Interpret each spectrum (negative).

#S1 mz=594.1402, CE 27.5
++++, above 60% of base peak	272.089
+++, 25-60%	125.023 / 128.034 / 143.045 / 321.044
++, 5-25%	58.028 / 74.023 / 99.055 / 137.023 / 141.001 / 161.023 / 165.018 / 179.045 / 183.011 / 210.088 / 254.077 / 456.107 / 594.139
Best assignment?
The ion is C25H28N3O12S-.
Peak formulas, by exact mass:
- 125.023: C4H3N3O2-•
- 141.001: C4H3N3OS-•
- 210.088: C9H12N3O3-
- 272.089: C10H14N3O6-
- 321.044: C15H13O6S-
- 594.139: precursor

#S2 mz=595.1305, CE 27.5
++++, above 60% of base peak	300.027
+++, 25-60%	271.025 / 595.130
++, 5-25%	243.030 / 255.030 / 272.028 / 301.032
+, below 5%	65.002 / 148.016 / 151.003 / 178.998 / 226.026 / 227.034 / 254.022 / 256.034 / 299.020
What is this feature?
Likely formula C26H28O16 ([M-H]-, ion C26H27O16-).
Possible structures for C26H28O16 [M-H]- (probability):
- Quercetin 3-sambubioside, O=c1c(OC2OC(CO)C(O)C(O)C2OC2OCC(O)C(O)C2O)c(-c2ccc(O)c(O)c2)oc2cc(O)cc(O)c12, p=0.20
- O=c1c(OC2OC(CO)C(O)C(O)C2OC2OC(CO)C(O)C2O)c(-c2ccc(O)c(O)c2)oc2cc(O)cc(O)c12, p=0.10
- O=c1c(OC2OC(CO)C(O)C2OC2OC(CO)C(O)C(O)C2O)c(-c2ccc(O)c(O)c2)oc2cc(O)cc(O)c12, p=0.04
- not listed, p=0.66
Peak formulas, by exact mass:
- 243.030: C13H7O5-
- 300.027: C15H8O7-•
- 595.130: precursor

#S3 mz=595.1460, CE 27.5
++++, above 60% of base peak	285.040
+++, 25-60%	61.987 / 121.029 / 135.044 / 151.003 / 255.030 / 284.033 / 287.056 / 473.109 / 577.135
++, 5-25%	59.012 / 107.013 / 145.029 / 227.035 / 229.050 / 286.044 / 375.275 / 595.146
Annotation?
The ion is C30H27O13-.
Peak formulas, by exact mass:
- 145.029: C9H5O2-
- 227.035: C13H7O4-
- 229.050: C13H9O4-
- 284.033: C15H8O6-•
- 285.040: C15H9O6-
- 287.056: C15H11O6-
- 473.109: C23H21O11- (loss of C7H6O2)
- 577.135: C30H25O12- (loss of H2O)
- 595.146: precursor

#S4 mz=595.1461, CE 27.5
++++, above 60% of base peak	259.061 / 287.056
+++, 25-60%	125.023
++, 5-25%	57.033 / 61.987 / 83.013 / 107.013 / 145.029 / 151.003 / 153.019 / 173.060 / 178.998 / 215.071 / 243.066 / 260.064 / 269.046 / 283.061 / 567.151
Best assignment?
The ion is C30H27O13-.
Peak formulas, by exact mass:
- 153.019: C7H5O4-
- 173.060: C11H9O2-
- 215.071: C13H11O3-
- 243.066: C14H11O4-
- 259.061: C14H11O5-
- 269.046: C15H9O5-
- 283.061: C16H11O5-
- 287.056: C15H11O6-
- 567.151: C29H27O12- (loss of CO)

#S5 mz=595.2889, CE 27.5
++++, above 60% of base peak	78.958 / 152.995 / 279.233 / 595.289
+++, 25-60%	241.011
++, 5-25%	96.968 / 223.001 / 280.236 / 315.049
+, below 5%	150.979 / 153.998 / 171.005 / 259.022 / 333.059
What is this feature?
Level 3: LPI 18:2 | C27H49O12P | [M-H]-.
Peak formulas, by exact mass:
- 223.001: C6H8O7P-
- 241.011: C6H10O8P-
- 279.233: C18H31O2-
- 315.049: C9H16O10P-
- 595.289: precursor

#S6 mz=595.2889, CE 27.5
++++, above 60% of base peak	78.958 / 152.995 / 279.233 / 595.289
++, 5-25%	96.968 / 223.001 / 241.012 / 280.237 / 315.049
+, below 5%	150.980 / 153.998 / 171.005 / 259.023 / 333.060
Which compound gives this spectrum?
lysophosphatidylinositol; LPI 18:2; C27H49O12P; [M-H]-. Double-bond position and branching are not determined.
Peak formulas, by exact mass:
- 223.001: C6H8O7P-
- 241.012: C6H10O8P-
- 279.233: C18H31O2-
- 315.049: C9H16O10P-
- 595.289: precursor

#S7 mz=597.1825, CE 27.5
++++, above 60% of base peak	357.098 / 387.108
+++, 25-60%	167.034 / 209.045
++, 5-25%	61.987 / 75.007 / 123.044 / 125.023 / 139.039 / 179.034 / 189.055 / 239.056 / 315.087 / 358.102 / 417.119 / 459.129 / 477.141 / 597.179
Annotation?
The ion is C27H33O15-.
Peak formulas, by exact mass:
- 179.034: C9H7O4-
- 189.055: C11H9O3-
- 209.045: C10H9O5-
- 239.056: C11H11O6-
- 315.087: C17H15O6-
- 357.098: C19H17O7-
- 387.108: C20H19O8-
- 417.119: C21H21O9- (loss of C6H12O6)
- 459.129: C23H23O10- (loss of C4H10O5)
- 477.141: C23H25O11- (loss of C4H8O4)
- 597.179: precursor

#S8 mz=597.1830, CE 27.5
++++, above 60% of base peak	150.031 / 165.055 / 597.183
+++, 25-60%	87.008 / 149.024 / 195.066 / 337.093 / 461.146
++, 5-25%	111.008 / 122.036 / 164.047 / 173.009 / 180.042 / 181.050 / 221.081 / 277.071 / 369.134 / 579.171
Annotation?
The ion is C27H33O15-.
Peak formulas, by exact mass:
- 150.031: C8H6O3-•
- 164.047: C9H8O3-•
- 165.055: C9H9O3-
- 173.009: C6H5O6-
- 181.050: C9H9O4-
- 195.066: C10H11O4-
- 221.081: C12H13O4-
- 277.071: C14H13O6-
- 337.093: C16H17O8-
- 369.134: C21H21O6-
- 461.146: C23H25O10- (loss of C4H8O5)
- 579.171: C27H31O14- (loss of H2O)
- 597.183: precursor

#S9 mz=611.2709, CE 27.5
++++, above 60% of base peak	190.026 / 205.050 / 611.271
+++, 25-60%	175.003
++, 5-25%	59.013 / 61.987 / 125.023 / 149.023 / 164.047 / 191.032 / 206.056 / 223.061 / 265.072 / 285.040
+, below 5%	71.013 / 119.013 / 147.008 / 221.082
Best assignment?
Likely formula C30H44O13 ([M-H]-, ion C30H43O13-).
Peak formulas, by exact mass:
- 190.026: C10H6O4-•
- 205.050: C11H9O4-
- 221.082: C12H13O4-
- 223.061: C11H11O5-
- 265.072: C13H13O6-
- 285.040: C15H9O6-
- 611.271: precursor

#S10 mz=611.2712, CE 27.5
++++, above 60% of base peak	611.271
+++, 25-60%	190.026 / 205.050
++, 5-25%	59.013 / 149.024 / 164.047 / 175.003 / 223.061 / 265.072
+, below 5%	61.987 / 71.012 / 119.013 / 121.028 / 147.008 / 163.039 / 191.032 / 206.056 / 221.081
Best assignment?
Likely formula C30H44O13 ([M-H]-, ion C30H43O13-).
Peak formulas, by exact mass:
- 149.024: C8H5O3-
- 163.039: C9H7O3-
- 164.047: C9H8O3-•
- 190.026: C10H6O4-•
- 205.050: C11H9O4-
- 223.061: C11H11O5-
- 265.072: C13H13O6-
- 611.271: precursor

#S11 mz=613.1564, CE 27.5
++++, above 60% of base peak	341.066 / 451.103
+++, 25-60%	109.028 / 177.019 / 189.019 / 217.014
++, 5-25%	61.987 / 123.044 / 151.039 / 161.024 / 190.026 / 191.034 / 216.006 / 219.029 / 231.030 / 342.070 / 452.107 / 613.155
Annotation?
The ion is C30H29O14-. Likely class: Flavonoids.
Peak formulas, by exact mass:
- 123.044: C7H7O2-
- 151.039: C8H7O3-
- 161.024: C9H5O3-
- 177.019: C9H5O4-
- 191.034: C10H7O4-
- 219.029: C11H7O5-
- 231.030: C12H7O5-
- 341.066: C18H13O7-
- 451.103: C24H19O9- (loss of C6H10O5)
- 613.155: precursor

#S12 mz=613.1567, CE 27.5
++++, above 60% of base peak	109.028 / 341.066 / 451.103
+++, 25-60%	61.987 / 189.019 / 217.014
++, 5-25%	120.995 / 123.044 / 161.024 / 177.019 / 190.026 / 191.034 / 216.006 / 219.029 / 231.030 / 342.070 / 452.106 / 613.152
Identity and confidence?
The ion is C30H29O14-.
Peak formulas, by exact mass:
- 161.024: C9H5O3-
- 177.019: C9H5O4-
- 191.034: C10H7O4-
- 219.029: C11H7O5-
- 231.030: C12H7O5-
- 341.066: C18H13O7-
- 451.103: C24H19O9- (loss of C6H10O5)
- 613.152: precursor

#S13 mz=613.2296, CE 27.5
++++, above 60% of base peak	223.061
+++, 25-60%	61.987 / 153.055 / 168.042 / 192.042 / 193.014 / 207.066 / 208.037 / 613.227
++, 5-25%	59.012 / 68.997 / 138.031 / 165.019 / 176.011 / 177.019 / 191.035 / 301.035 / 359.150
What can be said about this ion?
The ion is C32H37O12-.
Peak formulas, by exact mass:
- 165.019: C8H5O4-
- 177.019: C9H5O4-
- 191.035: C10H7O4-
- 192.042: C10H8O4-•
- 193.014: C9H5O5-
- 207.066: C11H11O4-
- 208.037: C10H8O5-•
- 223.061: C11H11O5-
- 301.035: C15H9O7-
- 359.150: C20H23O6-
- 613.227: precursor

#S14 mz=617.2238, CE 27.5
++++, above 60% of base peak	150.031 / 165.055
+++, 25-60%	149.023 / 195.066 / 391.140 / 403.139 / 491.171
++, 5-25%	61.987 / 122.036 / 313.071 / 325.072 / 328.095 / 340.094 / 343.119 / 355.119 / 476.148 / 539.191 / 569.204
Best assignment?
The ion is C31H37O13-.
Peak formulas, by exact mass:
- 150.031: C8H6O3-•
- 165.055: C9H9O3-
- 195.066: C10H11O4-
- 313.071: C17H13O6-
- 325.072: C18H13O6-
- 328.095: C18H16O6-•
- 343.119: C19H19O6-
- 355.119: C20H19O6-
- 391.140: C20H23O8-
- 403.139: C21H23O8-
- 491.171: C28H27O8- (loss of C3H10O5)
- 539.191: C29H31O10- (loss of C2H6O3)
- 569.204: C30H33O11- (loss of CH4O2)

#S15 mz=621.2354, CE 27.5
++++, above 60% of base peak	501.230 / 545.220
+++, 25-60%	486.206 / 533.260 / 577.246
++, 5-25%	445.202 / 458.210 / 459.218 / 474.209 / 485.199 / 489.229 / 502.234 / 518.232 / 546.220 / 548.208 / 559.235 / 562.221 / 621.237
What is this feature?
Likely formula C35H34N4O7 ([M-H]-, ion C35H33N4O7-).
Peak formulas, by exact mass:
- 474.209: C32H28NO3- (loss of C3H5N3O4)
- 518.232: C32H30N4O3-•
- 545.220: C33H29N4O4- (loss of C2H4O3)
- 548.208: C34H30NO6- (loss of CH3N3O)
- 559.235: C34H31N4O4- (loss of CH2O3)
- 562.221: C33H30N4O5-•
- 577.246: C34H33N4O5- (loss of CO2)
- 621.237: precursor

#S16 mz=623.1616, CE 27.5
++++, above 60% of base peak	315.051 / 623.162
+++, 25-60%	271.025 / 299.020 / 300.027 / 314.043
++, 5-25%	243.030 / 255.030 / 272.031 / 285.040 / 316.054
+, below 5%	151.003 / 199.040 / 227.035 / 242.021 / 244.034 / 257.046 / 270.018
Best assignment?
Neutral formula C28H32O16 ([M-H]-); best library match isorhamnetin-3-O-rutinoside, SMILES COc1cc(-c2oc3cc(O)cc(O)c3c(=O)c2OC2OC(COC3OC(C)C(O)C(O)C3O)C(O)C(O)C2O)ccc1O. The spectrum does not separate it from COc1cc(-c2oc3cc(O)cc(O)c3c(=O)c2OCC2OC(OC3OC(C)C(O)C(O)C3O)C(O)C(O)C2O)ccc1O.
Peak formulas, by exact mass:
- 199.040: C12H7O3-
- 227.035: C13H7O4-
- 243.030: C13H7O5-
- 257.046: C14H9O5-
- 285.040: C15H9O6-
- 300.027: C15H8O7-•
- 314.043: C16H10O7-•
- 315.051: C16H11O7-
- 623.162: precursor

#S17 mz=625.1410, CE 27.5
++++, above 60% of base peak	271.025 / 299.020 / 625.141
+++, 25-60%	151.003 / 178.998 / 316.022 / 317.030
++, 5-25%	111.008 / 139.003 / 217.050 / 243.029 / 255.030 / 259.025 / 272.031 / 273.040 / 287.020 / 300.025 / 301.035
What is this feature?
Likely formula C27H30O17 ([M-H]-, ion C27H29O17-).
Peak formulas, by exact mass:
- 217.050: C12H9O4-
- 243.029: C13H7O5-
- 259.025: C13H7O6-
- 273.040: C14H9O6-
- 301.035: C15H9O7-
- 316.022: C15H8O8-•
- 317.030: C15H9O8-
- 625.141: precursor

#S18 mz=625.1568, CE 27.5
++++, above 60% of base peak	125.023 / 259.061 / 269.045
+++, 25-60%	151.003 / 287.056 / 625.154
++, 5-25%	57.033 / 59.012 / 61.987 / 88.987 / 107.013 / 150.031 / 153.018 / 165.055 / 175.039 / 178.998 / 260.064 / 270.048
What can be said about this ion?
Formula only (level 4): C34H23FN8O2S, [M-H]-.
Peak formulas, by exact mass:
- 88.987: C3H2FS-
- 125.023: C4H3N3O2-•
- 150.031: C6H4N3O2-
- 151.003: C8H4FS-
- 153.018: C8H6FS-
- 178.998: C9H4FOS-
- 259.061: C15H12FOS-
- 625.154: precursor

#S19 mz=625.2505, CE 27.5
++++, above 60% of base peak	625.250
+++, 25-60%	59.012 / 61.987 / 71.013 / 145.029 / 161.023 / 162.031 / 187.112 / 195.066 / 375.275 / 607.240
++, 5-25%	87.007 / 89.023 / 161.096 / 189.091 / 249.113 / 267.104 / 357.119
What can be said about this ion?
Precursor ion composition C29H36F3N4O8-; no structure assigned.
Peak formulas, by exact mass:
- 187.112: C13H15O-
- 189.091: C12H13O2-
- 249.113: C14H17O4-
- 357.119: C15H16F3N4O3-
- 607.240: C29H34F3N4O7- (loss of H2O)
- 625.250: precursor

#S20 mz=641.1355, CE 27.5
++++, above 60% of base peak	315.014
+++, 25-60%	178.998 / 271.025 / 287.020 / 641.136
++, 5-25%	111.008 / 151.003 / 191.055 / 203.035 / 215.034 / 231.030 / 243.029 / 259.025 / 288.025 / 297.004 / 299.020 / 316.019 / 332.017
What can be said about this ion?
Likely formula C27H30O18 ([M-H]-, ion C27H29O18-).
Peak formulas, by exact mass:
- 203.035: C11H7O4-
- 215.034: C12H7O4-
- 231.030: C12H7O5-
- 243.029: C13H7O5-
- 259.025: C13H7O6-
- 332.017: C15H8O9-•
- 641.136: precursor

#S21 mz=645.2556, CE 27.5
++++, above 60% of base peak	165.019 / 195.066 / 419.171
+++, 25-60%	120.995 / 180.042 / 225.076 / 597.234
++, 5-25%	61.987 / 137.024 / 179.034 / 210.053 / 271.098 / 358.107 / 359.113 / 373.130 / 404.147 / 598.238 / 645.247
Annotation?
The ion is C33H41O13-.
Peak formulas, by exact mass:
- 137.024: C7H5O3-
- 165.019: C8H5O4-
- 179.034: C9H7O4-
- 180.042: C9H8O4-•
- 195.066: C10H11O4-
- 210.053: C10H10O5-•
- 225.076: C11H13O5-
- 271.098: C16H15O4-
- 359.113: C19H19O7-
- 373.130: C20H21O7-
- 419.171: C22H27O8-
- 597.234: C32H37O11- (loss of CH4O2)

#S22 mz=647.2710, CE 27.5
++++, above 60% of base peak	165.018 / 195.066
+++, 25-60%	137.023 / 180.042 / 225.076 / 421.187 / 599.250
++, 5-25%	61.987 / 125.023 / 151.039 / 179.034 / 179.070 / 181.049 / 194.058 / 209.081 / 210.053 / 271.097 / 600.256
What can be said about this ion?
The ion is C33H43O13-.
Peak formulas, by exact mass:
- 165.018: C8H5O4-
- 179.034: C9H7O4-
- 180.042: C9H8O4-•
- 195.066: C10H11O4-
- 209.081: C11H13O4-
- 210.053: C10H10O5-•
- 225.076: C11H13O5-
- 271.097: C16H15O4-
- 421.187: C22H29O8-
- 599.250: C32H39O11- (loss of CH4O2)

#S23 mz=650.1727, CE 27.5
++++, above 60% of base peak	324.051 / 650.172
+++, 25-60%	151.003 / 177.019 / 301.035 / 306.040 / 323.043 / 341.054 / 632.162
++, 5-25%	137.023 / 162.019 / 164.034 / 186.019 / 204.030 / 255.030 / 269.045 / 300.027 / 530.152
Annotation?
Likely formula C29H33NO16 ([M-H]-, ion C29H32NO16-).
Peak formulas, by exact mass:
- 177.019: C9H5O4-
- 204.030: C10H6NO4-
- 269.045: C15H9O5-
- 301.035: C15H9O7-
- 323.043: C17H9NO6-•
- 324.051: C17H10NO6-
- 341.054: C17H11NO7-•
- 530.152: C22H28NO14- (loss of C7H4O2)
- 632.162: C29H30NO15- (loss of H2O)
- 650.172: precursor

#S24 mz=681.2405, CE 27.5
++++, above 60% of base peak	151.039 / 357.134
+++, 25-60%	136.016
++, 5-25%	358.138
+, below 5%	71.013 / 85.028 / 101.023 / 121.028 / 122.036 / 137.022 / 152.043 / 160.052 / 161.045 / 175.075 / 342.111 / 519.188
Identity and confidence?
Pinoresinol diglucoside, C32H42O16, [M-H]-, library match (level 2). SMILES COc1cc(C2OCC3C(c4ccc(OC5OC(CO)C(O)C(O)C5O)c(OC)c4)OCC23)ccc1OC1OC(CO)C(O)C(O)C1O A positional isomer or stereoisomer could give the same spectrum. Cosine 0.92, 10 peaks.
Peak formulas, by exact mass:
- 161.045: C6H9O5-
- 357.134: C20H21O6-

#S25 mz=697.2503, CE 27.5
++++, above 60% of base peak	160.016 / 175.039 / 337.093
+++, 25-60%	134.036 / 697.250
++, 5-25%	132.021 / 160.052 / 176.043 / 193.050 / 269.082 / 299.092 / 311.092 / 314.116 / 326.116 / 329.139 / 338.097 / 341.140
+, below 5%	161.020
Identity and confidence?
Likely formula C36H42O14 ([M-H]-, ion C36H41O14-).
Peak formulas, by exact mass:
- 175.039: C10H7O3-
- 193.050: C10H9O4-
- 269.082: C16H13O4-
- 299.092: C17H15O5-
- 311.092: C18H15O5-
- 314.116: C18H18O5-•
- 329.139: C19H21O5-
- 337.093: C16H17O8-
- 341.140: C20H21O5-
- 697.250: precursor

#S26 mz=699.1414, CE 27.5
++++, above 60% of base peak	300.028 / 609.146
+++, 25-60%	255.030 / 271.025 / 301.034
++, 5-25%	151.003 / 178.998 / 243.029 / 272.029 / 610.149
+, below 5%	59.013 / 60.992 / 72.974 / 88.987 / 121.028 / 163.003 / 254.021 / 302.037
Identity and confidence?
Likely formula C28H30O18 ([M+HCOO]-, ion C29H31O20-).
Peak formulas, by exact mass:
- 300.028: C15H8O7-•
- 609.146: C27H29O16- (loss of C2H2O4)

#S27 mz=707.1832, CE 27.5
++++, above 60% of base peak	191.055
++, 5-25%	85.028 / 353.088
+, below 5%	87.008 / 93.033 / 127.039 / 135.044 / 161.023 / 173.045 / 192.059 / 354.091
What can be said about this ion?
The ion is C32H35O18-.
Possible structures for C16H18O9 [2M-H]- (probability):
- Chlorogenic Acid, O=C(C=Cc1ccc(O)c(O)c1)OC1CC(O)(C(=O)O)CC(O)C1O, p=0.30
- not listed, p=0.70
Peak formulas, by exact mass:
- 191.055: C7H11O6-
- 353.088: C16H17O9-

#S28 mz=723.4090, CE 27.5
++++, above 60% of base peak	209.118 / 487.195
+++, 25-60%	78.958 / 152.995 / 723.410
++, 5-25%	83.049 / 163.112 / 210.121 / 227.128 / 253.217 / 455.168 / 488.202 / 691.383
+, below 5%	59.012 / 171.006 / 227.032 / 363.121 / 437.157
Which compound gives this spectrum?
Likely formula C35H65O13P ([M-H]-, ion C35H64O13P-).
Peak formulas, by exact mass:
- 171.006: C3H8O6P-
- 209.118: C12H17O3-
- 227.128: C12H19O4-
- 253.217: C16H29O2-
- 455.168: C18H32O11P-
- 487.195: C19H36O12P-
- 691.383: C34H60O12P- (loss of CH4O)
- 723.410: precursor

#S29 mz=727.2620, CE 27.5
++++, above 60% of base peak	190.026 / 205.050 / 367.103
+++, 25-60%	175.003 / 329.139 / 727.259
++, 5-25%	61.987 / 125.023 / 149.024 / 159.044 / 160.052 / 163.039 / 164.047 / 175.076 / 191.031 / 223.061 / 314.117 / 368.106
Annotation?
The ion is C37H43O15-.
Peak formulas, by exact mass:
- 159.044: C10H7O2-
- 160.052: C10H8O2-•
- 163.039: C9H7O3-
- 164.047: C9H8O3-•
- 175.076: C11H11O2-
- 190.026: C10H6O4-•
- 205.050: C11H9O4-
- 223.061: C11H11O5-
- 329.139: C19H21O5-
- 367.103: C17H19O9-
- 727.259: precursor

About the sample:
Species named by the depositors: Cinnamomum camphora
Acquired on: Q Exactive
Study: Reference metabolome of Cinnamomum camphora, several tissues, redundant spectra removed
